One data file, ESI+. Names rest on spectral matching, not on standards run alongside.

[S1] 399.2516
81.0702 6
83.0858 28 C6H11+
95.0858 7
98.9844 15 H4O4P+
101.0963 42 C6H13O+
107.0858 4
109.1015 5
117.0547 2
119.0860 2
121.1014 3
125.0002 7 C2H6O4P+
133.1018 2
135.1171 2
142.1229 4
143.0107 16 C2H8O5P+
145.1015 3
147.1174 2
199.0733 100 C6H16O5P+
225.0895 3 C8H18O5P+ loss of C10H22O2
243.0994 2 C8H20O6P+ loss of C10H20O
296.2954 5
299.1624 39 C12H28O6P+ loss of C6H12O
Interpretation: [M+H]+ of C18H39O7P. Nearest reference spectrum Tri(butoxyethyl)phosphate, CCCCOCCOP(=O)(OCCOCCCC)OCCOCCCC; the fit is partial, so an isomer is as likely. (Organic acids and derivatives / Organic phosphoric acids and derivatives). Eluted at 11.7 min.

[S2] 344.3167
88.0759 100 C4H10NO+
89.0599 19
106.0865 26 C4H12NO2+
133.0862 13
177.1127 3
283.2638 49 C18H35O2+ loss of C2H7NO
327.2021 7
344.3167 37 precursor
Interpretation: Ion C20H42NO3+, likely [M+H]+ of C20H41NO3; structure open. Class: Fatty Acyls. (p = 0.99). Eluted at 11.8 min.
Ranked candidates for C20H41NO3 [M+H]+: N,N-bis(2-hydroxyethyl)hexadecanamide, CCCCCCCCCCCCCCCC(=O)N(CCO)CCO (22%); 2-(2-hydroxyethylamino)ethyl hexadecanoate, CCCCCCCCCCCCCCCC(=O)OCCNCCO (in silico) (4%); other (74%)

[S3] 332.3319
91.0544 7 C7H7+
119.0858 100 C9H11+
212.2377 14 C14H30N+ loss of C9H12
214.2532 3
332.3319 58 precursor
Interpretation: Composition C23H42N+; not identified further. Class: Benzene and substituted derivatives. (p = 1.00). Eluted at 12.0 min.

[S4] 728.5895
81.0701 8 C6H9+
83.0858 15 C6H11+
89.0600 4
95.0859 8 C7H11+
97.1014 22 C7H13+
99.0807 7 C6H11O+
101.0964 18 C6H13O+
109.1014 5 C8H13+
111.1172 12 C8H15+
113.1327 37 C8H17+
115.0753 9 C6H11O2+
117.0912 100 C6H13O2+
123.0805 4 C8H11O+
159.1383 5 C9H19O2+
171.1747 23 C11H23O+
175.1336 17 C9H19O3+
229.2169 18 C14H29O2+
233.1750 11 C12H25O4+
235.1338 4 C14H19O3+
287.2593 8 C17H35O3+
447.3497 4
583.3627 4
Interpretation: Ion C38H82NO11+, likely [M+NH4]+ of C38H78O11; structure open. Class: Organooxygen compounds. (p = 0.93). Eluted at 12.1 min.
Ranked candidates for C38H78O11 [M+NH4]+: CCCCCCCCOC(C)COC(C)COC(C)COC(C)COC(C)COC(C)COC(C)COC(C)COC(C)COC(C)CO (16%); CCCCCCCCOCC(C)OCC(C)OCC(C)OCC(C)OCC(C)OCC(C)OCC(C)OCC(C)OCC(C)OCC(C)O (in silico) (11%); other (73%)

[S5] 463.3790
81.0702 13 C6H9+
83.0858 14 C6H11+
85.1014 17 C6H13+
95.0857 16 C7H11+
97.1014 13 C7H13+
109.0650 12 C7H9O+
109.1014 10 C8H13+
111.1171 8 C8H15+
123.0806 12 C8H11O+
125.0600 11 C7H9O2+
127.0756 64 C7H11O2+
139.0756 100 C8H11O2+
151.0756 7 C9H11O2+
167.0708 8 C9H11O3+
177.0914 18 C11H13O2+
301.2897 7 C22H37+ loss of C7H14O4
319.3004 16 C22H39O+ loss of C7H12O3
347.3316 26 C24H43O+ loss of C5H8O3
373.3102 7 C25H41O2+ loss of C4H10O2
417.3734 23 C28H49O2+ loss of CH2O2
445.3687 53 C29H49O3+ loss of H2O
463.3798 48 precursor
Interpretation: Composition C29H51O4+; not identified further. (p = 0.99). Eluted at 12.2 min.

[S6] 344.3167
88.0760 100 C4H10NO+
89.0599 13
106.0865 27 C4H12NO2+
133.0862 8
177.1124 2
283.2638 48 C18H35O2+ loss of C2H7NO
327.2019 4
344.3167 39 precursor
Interpretation: Ion C20H42NO3+, likely [M+H]+ of C20H41NO3; structure open. Class: Fatty Acyls. (p = 0.99). Eluted at 12.2 min.
Ranked candidates for C20H41NO3 [M+H]+: N,N-bis(2-hydroxyethyl)hexadecanamide, CCCCCCCCCCCCCCCC(=O)N(CCO)CCO (22%); 2-(2-hydroxyethylamino)ethyl hexadecanoate, CCCCCCCCCCCCCCCC(=O)OCCNCCO (in silico) (4%); other (74%)

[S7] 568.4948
81.0702 10 C6H9+
83.0858 8 C6H11+
85.1015 4
89.0600 3
90.0552 100 C3H8NO2+
93.0701 4
95.0857 10 C7H11+
97.0652 3
97.1013 8 C7H13+
107.0856 4 C8H11+
109.1015 6 C8H13+
111.1169 3
121.1015 8 C9H13+
123.1170 5 C9H15+
135.1172 7 C10H15+
137.1328 3
219.2113 3
237.2217 13 C16H29O+
266.2484 5 C17H32NO+
294.2437 4
326.2699 40 C19H36NO3+
344.2807 16 C19H38NO4+
Interpretation: Composition C34H66NO5+; not identified further. Class: Carboxylic acids and derivatives. (p = 1.00). Eluted at 12.3 min.

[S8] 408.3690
83.0858 3
85.1014 13 C6H13+
89.0599 100
95.0858 3
107.0704 8 C4H11O3+
130.0863 2
133.0862 57
151.0970 10 C6H15O4+
177.1120 10
195.1231 94 C8H19O5+
391.3419 10 C22H47O5+ loss of NH3
Interpretation: Ion C22H50NO5+, likely [M+NH4]+ of C22H46O5; structure open. Class: Organooxygen compounds. (p = 0.92). Eluted at 12.4 min.
Ranked candidates for C22H46O5 [M+NH4]+: 2-[2-[2-(2-tetradecoxyethoxy)ethoxy]ethoxy]ethanol, CCCCCCCCCCCCCCOCCOCCOCCOCCO (61%); other (39%)

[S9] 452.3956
85.1015 13 C6H13+
87.0443 2
89.0600 100
99.1169 2
107.0708 3
130.0866 2
133.0862 66
151.0967 7 C6H15O4+
170.1542 22 C10H20NO+
177.1127 14
188.1648 6 C10H22NO2+
195.1231 5 C8H19O5+
239.1496 48 C10H23O6+
435.3692 18 C24H51O6+ loss of NH3
Interpretation: Composition C24H54NO6+; not identified further. Class: Organooxygen compounds. (p = 0.99). Eluted at 12.8 min.

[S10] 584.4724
81.0703 3
83.0859 3
85.1015 14 C6H13+
87.0443 5 C4H7O2+
89.0600 100 C4H9O2+
95.0857 4 C7H11+
107.0858 3
109.1016 4 C8H13+
117.0913 3
121.0649 5 C8H9O+
121.1015 3
133.0863 69
177.1126 22 C8H17O4+
197.2269 3
221.1391 3
239.1497 3
283.1755 5 C12H27O7+
315.1815 7 C16H27O6+
327.2030 3
371.2287 16 C16H35O9+
441.3226 3
567.4514 5
Interpretation: Composition C30H66NO9+; not identified further. Class: Organooxygen compounds. (p = 0.97). Eluted at 12.8 min.

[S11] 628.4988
81.0702 6 C6H9+
83.0859 5 C6H11+
85.1014 16 C6H13+
87.0442 6 C4H7O2+
89.0600 100 C4H9O2+
95.0857 4 C7H11+
97.1014 4 C7H13+
107.0709 3
109.1017 3
117.0912 4 C6H13O2+
131.0706 3
133.0862 63
144.1028 3
147.1168 3
177.1129 20 C8H17O4+
197.2269 3
221.1389 4
236.1502 10 C10H22NO5+
329.3064 3
415.2534 10 C18H39O10+
446.3498 5
611.4752 3
Interpretation: Composition C32H70NO10+; not identified further. Class: Organooxygen compounds. (p = 0.99). Eluted at 12.8 min.

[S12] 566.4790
81.0702 6 C6H9+
83.0858 6 C6H11+
90.0552 100 C3H8NO2+
93.0701 3
95.0858 5 C7H11+
97.1014 5 C7H13+
107.0857 3
109.1014 3
121.1013 8 C9H13+
123.1171 3
135.1169 6 C10H15+
149.1328 3
219.2112 3
237.2222 10 C16H29O+
266.2484 5 C17H32NO+
282.2782 6
283.2835 6
294.2436 3
310.3065 4
311.3142 6
326.2698 35 C19H36NO3+
344.2806 10 C19H38NO4+
Interpretation: Ion C34H64NO5+, likely [M+H]+ of C34H63NO5; structure open. Class: Carboxylic acids and derivatives. (p = 0.98). Eluted at 13.0 min.
Ranked candidates for C34H63NO5 [M+H]+: COC(=O)CNC(=O)CC(CCCCCCCCCCC(C)C)OC(=O)CCC=CCCCCCCCC(C)C (in silico) (14%); other (86%)

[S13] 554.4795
81.0702 7 C6H9+
83.0858 6 C6H11+
85.1015 3
89.0599 5
90.0552 100 C3H8NO2+
93.0703 3
95.0856 7 C7H11+
97.1014 6 C7H13+
107.0858 3
109.1015 6 C8H13+
121.1015 6 C9H13+
123.1172 4
133.0864 3
135.1170 5 C10H15+
149.1326 4
223.2065 3
252.2325 5 C16H30NO+
280.2286 2
312.2540 30 C18H34NO3+
326.2691 3
330.2647 13 C18H36NO4+
340.2851 6 C20H38NO3+
Interpretation: Ion C33H64NO5+, likely [M+H]+ of C33H63NO5; structure open. Class: Carboxylic acids and derivatives. (p = 0.99). Eluted at 13.0 min.
Ranked candidates for C33H63NO5 [M+H]+: COC(=O)CNC(=O)CC(CCCCCCCCCC(C)C)OC(=O)CCCCCCCCCCCC(C)C (in silico) (21%); other (79%)

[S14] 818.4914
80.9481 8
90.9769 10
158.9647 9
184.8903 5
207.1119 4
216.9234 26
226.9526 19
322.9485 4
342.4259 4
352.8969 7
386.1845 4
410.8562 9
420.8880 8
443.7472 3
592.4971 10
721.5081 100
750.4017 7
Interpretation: Unknown. Eluted at 13.1 min.

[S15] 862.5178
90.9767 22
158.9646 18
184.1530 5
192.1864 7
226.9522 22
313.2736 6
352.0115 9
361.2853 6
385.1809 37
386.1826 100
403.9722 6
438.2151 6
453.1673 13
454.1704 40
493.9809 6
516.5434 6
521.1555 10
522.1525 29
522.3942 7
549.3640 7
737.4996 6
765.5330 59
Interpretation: Unassigned. Eluted at 13.1 min.

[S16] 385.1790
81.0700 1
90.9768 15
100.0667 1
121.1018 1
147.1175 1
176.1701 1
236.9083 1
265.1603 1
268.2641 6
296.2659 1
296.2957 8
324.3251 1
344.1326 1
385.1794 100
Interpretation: No annotation. Eluted at 13.1 min.

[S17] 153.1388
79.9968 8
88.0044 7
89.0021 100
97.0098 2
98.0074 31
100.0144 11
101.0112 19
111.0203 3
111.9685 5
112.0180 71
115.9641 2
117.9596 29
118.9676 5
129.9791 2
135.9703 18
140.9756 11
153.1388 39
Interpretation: Not annotated. Eluted at 13.1 min.

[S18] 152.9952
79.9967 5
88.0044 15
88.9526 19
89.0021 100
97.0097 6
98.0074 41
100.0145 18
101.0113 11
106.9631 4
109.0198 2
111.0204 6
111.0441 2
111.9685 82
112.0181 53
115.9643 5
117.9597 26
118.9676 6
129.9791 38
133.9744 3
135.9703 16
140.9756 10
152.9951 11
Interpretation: Not annotated. Eluted at 13.2 min.

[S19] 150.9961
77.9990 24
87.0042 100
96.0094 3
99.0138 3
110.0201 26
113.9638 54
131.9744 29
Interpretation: Unassigned. Eluted at 13.2 min.

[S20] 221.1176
87.0444 10 C4H7O2+ loss of C9H10O
105.0700 16 C8H9+ loss of C5H8O3
119.0857 23 C9H11+ loss of C4H6O3
121.0649 9 C8H9O+ loss of C5H8O2
133.1017 21
137.0603 17 C8H9O2+ loss of C5H8O
147.0808 18 C10H11O+ loss of C3H6O2
147.1170 22 C11H15+ loss of C2H2O3
161.0600 19 C10H9O2+ loss of C3H8O
161.0965 100 C11H13O+ loss of C2H4O2
161.1331 24
165.0550 55 C9H9O3+ loss of C4H8
175.0761 12 C11H11O2+ loss of C2H6O
175.1126 30 C12H15O+ loss of CH2O2
175.1488 9
179.1067 43 C11H15O2+ loss of C2H2O
189.0911 16 C12H13O2+ loss of CH4O
193.1231 11 C12H17O2+ loss of CO
203.0709 13
203.1069 29 C13H15O2+ loss of H2O
203.1443 10
221.1166 67 precursor
Interpretation: Composition C13H17O3+; not identified further. (p = 1.00). Eluted at 13.4 min.

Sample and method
Source given for the study: environmental samples
Acquired on: Q Exactive
Material: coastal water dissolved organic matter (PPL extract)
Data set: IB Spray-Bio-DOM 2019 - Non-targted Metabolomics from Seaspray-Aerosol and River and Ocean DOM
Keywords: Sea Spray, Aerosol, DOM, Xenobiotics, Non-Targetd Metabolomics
